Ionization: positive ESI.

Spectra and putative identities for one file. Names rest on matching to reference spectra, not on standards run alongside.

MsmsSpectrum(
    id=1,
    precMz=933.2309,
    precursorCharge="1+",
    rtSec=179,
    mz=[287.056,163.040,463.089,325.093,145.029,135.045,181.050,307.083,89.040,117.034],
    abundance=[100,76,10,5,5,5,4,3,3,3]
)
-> Composition C42H45O24+; not identified further. Likely class: Flavonoids. (p = 0.99).
Fragment ions: 135.045 = C8H7O2+; 145.029 = C9H5O2+; 163.040 = C9H7O3+; 287.056 = C15H11O6+; 325.093 = C15H17O8+; 463.089 = C21H19O12+

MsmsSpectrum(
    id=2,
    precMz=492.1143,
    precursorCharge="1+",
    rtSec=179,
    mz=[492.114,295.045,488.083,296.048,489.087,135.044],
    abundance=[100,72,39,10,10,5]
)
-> [M+NH4]+ of C22H18O12: Chicoric acid, O=C(C=Cc1ccc(O)c(O)c1)OC(C(=O)O)C(OC(=O)C=Cc1ccc(O)c(O)c1)C(=O)O. (p = 0.96).
Structure candidates for C22H18O12 [M+NH4]+, most likely first: Chicoric acid, O=C(C=Cc1ccc(O)c(O)c1)OC(C(=O)O)C(OC(=O)C=Cc1ccc(O)c(O)c1)C(=O)O, p=0.96; not listed, p=0.04
Fragment ions: 135.044 = C8H7O2+ (piece *C=Cc1ccc(O)c(O)c1); 295.045 = C13H11O8+ (piece *C(C(=O)O)C(OC(=O)C=Cc1ccc(O)c(O)c1)C(=O)O); 492.114 = C22H22NO12+ precursor

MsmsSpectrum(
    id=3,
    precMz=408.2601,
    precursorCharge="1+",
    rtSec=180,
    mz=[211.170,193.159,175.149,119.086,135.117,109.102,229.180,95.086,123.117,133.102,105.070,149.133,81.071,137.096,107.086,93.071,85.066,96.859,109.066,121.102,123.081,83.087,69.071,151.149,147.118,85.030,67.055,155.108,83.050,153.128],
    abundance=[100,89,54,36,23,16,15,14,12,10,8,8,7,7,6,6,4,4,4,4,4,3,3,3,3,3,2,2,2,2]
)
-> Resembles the [M+NH4]+ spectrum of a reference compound (CC(=O)CCC1=C(C)C(OC2OC(CO)C(O)C(O)C2O)C(O)CC1(C)C, m/z 406.2435); the precursor differs by +H2. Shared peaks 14, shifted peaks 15. Likely C19H34O8, observed as [M+NH4]+. The link is tentative.
Fragment ions: 67.055 = C5H7+; 69.071 = C5H9+; 81.071 = C6H9+; 83.050 = C5H7O+; 83.087 = C6H11+; 85.030 = C4H5O2+; 85.066 = C5H9O+; 93.071 = C7H9+; 95.086 = C7H11+; 105.070 = C8H9+; 107.086 = C8H11+; 109.066 = C7H9O+; 109.102 = C8H13+; 119.086 = C9H11+; 121.102 = C9H13+; 123.081 = C8H11O+; 123.117 = C9H15+; 133.102 = C10H13+; 135.117 = C10H15+; 137.096 = C9H13O+; 147.118 = C11H15+; 149.133 = C11H17+; 151.149 = C11H19+; 153.128 = C10H17O+; 175.149 = C13H19+; 193.159 = C13H21O+; 211.170 = C13H23O2+; 229.180 = C13H25O3+

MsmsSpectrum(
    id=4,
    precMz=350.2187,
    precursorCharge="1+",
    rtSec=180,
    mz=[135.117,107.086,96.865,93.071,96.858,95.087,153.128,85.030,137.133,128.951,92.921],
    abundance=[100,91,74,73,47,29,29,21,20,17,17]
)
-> Likely formula C16H28O7 ([M+NH4]+, ion C16H32NO7+). Likely class: Prenol lipids. (p = 0.94).
Structure candidates for C16H28O7 [M+NH4]+, most likely first: CC(C)C1(OC2OC(CO)C(O)C(O)C2O)CC=C(CO)CC1, p=0.05; CC(C)=CCC(O)C(C)=CCOC1OC(CO)C(O)C(O)C1O, p=0.05; not listed, p=0.90
Fragment ions: 85.030 = C4H5O2+; 93.071 = C7H9+; 95.087 = C7H11+; 107.086 = C8H11+; 135.117 = C10H15+; 137.133 = C10H17+; 153.128 = C10H17O+

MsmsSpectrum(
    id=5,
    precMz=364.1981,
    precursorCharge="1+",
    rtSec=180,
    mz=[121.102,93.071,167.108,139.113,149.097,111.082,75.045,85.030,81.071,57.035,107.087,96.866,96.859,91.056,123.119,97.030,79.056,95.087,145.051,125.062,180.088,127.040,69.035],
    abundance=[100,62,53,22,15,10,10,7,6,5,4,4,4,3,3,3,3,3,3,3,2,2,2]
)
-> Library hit: [(2S,3R,4S,5S,6R)-3,4,5-trihydroxy-6-(hydroxymethyl)oxan-2-yl] (2E,6E)-8-hydroxy-2,6-dimethylocta-2,6-dienoate; C16H26O8; [M+NH4]+; CC(=CCO)CCC=C(C)C(=O)OC1OC(CO)C(O)C(O)C1O. Regioisomers cannot be ruled out by MS2. Belongs to Prenol lipids.
Fragment ions: 75.045 = C3H7O2+; 93.071 = C7H9+; 107.087 = C8H11+; 111.082 = C7H11O+; 121.102 = C9H13+; 127.040 = C6H7O3+; 139.113 = C9H15O+; 145.051 = C6H9O4+; 149.097 = C10H13O+; 167.108 = C10H15O2+; 180.088 = C6H14NO5+

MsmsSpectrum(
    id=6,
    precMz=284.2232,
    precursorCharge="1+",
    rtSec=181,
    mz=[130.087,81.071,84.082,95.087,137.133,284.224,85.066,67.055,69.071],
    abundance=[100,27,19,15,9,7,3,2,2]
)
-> Composition C16H30NO3+; not identified further. Likely class: Carboxylic acids and derivatives. (p = 0.99).
Fragment ions: 81.071 = C6H9+; 84.082 = C5H10N+; 95.087 = C7H11+; 130.087 = C6H12NO2+; 137.133 = C10H17+; 284.224 = C16H30NO3+ precursor

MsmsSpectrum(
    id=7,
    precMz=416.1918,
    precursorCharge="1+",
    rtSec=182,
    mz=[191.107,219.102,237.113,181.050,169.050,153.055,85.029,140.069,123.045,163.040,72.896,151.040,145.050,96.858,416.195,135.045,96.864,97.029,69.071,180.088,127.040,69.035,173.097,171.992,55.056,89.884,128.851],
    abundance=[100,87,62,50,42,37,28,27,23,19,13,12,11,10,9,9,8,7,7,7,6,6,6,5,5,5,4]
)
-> Likely formula C19H26O9 ([M+NH4]+, ion C19H30NO9+). Likely class: Organooxygen compounds. (p = 0.98).
Fragment ions: 85.029 = C4H5O2+; 97.029 = C5H5O2+; 123.045 = C7H7O2+; 127.040 = C6H7O3+; 135.045 = C8H7O2+; 145.050 = C6H9O4+; 151.040 = C8H7O3+; 153.055 = C8H9O3+; 163.040 = C9H7O3+; 169.050 = C8H9O4+; 173.097 = C12H13O+; 180.088 = C6H14NO5+; 181.050 = C9H9O4+; 191.107 = C12H15O2+; 219.102 = C13H15O3+; 237.113 = C13H17O4+; 416.195 = C19H30NO9+ precursor

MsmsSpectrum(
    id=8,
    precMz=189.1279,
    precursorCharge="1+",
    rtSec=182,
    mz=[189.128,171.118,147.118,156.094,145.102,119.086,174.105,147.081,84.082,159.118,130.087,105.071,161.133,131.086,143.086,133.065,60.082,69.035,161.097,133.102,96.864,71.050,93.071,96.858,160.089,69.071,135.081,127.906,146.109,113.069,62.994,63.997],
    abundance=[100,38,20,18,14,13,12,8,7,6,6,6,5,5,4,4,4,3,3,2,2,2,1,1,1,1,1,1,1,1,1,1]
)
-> Level 4: C13H17O+.
Fragment ions: 69.035 = C4H5O+; 71.050 = C4H7O+; 105.071 = C8H9+ (C5H8O lost); 119.086 = C9H11+ (C4H6O lost); 131.086 = C10H11+ (C3H6O lost); 133.065 = C9H9O+ (C4H8 lost); 133.102 = C10H13+ (C3H4O lost); 143.086 = C11H11+ (C2H6O lost); 145.102 = C11H13+ (C2H4O lost); 147.081 = C10H11O+ (C3H6 lost); 147.118 = C11H15+ (C2H2O lost); 156.094 = C12H12+•; 159.118 = C12H15+ (CH2O lost); 161.097 = C11H13O+ (C2H4 lost); 161.133 = C12H17+ (CO lost); 171.118 = C13H15+ (H2O lost); 174.105 = C12H14O+•; 189.128 = C13H17O+ precursor
